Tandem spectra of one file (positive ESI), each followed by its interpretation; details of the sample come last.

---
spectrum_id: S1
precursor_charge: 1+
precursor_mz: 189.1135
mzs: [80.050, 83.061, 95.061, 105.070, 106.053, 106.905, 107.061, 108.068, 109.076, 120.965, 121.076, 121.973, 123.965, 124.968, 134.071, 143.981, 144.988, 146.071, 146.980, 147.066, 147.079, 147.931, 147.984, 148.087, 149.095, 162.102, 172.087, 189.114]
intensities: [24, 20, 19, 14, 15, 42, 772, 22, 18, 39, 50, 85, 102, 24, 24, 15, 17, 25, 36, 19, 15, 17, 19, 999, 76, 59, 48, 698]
label: [null, null, null, null, null, null, "C6H7N2+", null, null, null, "C7H9N2+", null, null, null, null, null, null, null, null, null, null, null, null, "C8H10N3+", null, "C9H12N3+", "C10H10N3+", "C10H13N4+ (precursor)"]
Composition C10H13N4+; not identified further. Estimated probability 0.99. RT 16.1 min.

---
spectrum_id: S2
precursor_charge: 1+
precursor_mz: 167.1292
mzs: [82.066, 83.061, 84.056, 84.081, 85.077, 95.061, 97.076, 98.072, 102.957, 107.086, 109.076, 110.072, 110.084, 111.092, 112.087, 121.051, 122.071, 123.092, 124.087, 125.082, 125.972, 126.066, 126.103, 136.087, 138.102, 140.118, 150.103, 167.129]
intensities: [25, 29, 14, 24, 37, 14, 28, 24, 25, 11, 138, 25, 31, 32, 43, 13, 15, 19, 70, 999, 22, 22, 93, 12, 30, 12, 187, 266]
label: [null, null, null, null, null, null, null, null, null, null, "C6H9N2+", null, null, null, "C5H10N3+", null, null, null, "C6H10N3+", "C5H9N4+", null, null, "C6H12N3+", null, null, null, "C8H12N3+", "C8H15N4+ (precursor)"]
Composition C8H15N4+; not identified further. Estimated probability 1.00. RT 16.2 min.

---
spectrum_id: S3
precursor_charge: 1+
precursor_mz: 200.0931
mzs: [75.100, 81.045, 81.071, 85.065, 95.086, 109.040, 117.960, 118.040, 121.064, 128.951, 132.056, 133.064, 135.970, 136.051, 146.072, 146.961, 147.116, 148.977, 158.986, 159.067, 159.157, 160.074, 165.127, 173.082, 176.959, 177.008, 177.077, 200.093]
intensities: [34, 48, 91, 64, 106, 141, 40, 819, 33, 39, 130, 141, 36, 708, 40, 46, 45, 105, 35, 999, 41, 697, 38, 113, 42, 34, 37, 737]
label: [null, "C4H5N2+", null, null, null, null, null, "C6H4N3+", null, null, "C7H6N3+", "C7H7N3+•", null, null, "C8H8N3+", null, null, null, null, "C8H7N4+", null, "C8H8N4+•", null, "C9H9N4+", null, null, null, "C10H10N5+ (precursor)"]
Composition C10H10N5+; not identified further. Estimated probability 0.93. RT 16.1 min.

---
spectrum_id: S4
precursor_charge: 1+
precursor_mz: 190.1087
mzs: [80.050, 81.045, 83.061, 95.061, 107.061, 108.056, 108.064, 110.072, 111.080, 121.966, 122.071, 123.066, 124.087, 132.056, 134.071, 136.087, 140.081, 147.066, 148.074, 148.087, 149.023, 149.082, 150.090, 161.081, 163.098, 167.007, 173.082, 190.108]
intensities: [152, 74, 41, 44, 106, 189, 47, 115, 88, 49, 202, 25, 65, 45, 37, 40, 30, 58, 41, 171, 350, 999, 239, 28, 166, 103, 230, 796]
label: ["C5H6N+", "C4H5N2+", "C4H7N2+", "C5H7N2+", "C6H7N2+", "C5H6N3+", null, "C5H8N3+", null, null, "C6H8N3+", null, "C6H10N3+", "C7H6N3+", null, "C7H10N3+", null, "C7H7N4+", null, "C8H10N3+", null, "C7H9N4+", "C7H10N4+•", null, "C8H11N4+", null, "C9H9N4+", "C9H12N5+ (precursor)"]
Composition C9H12N5+; not identified further. Estimated probability 0.99. RT 16.2 min.

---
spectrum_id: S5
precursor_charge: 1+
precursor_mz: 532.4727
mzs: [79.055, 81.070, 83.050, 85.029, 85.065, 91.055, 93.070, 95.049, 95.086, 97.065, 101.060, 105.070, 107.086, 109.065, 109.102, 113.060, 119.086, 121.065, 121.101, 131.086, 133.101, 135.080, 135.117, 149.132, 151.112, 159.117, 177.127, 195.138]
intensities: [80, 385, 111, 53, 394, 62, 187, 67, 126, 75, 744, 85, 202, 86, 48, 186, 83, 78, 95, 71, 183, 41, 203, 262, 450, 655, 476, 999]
label: ["C6H7+", "C6H9+", "C5H7O+", "C4H5O2+", "C5H9O+", "C7H7+", "C7H9+", "C6H7O+", "C7H11+", "C6H9O+", "C5H9O2+", "C8H9+", "C8H11+", "C7H9O+", "C8H13+", "C6H9O2+", "C9H11+", "C8H9O+", "C9H13+", "C10H11+", "C10H13+", "C9H11O+", "C10H15+", "C11H17+", "C10H15O+", "C12H15+", "C12H17O+", "C12H19O2+"]
Best formula C34H61NO3 as [M+H]+; not identified further. RT 16.4 min.

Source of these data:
Organism listed for the study: Microbiota
Acquired on: Q Exactive
Sample: material: coral reef dissolved organic matter; method: Q Exactive
Dataset: 190325 TX CU18 MCSMAC MeOH H20 FA
Keywords: DOM, Coral Reef
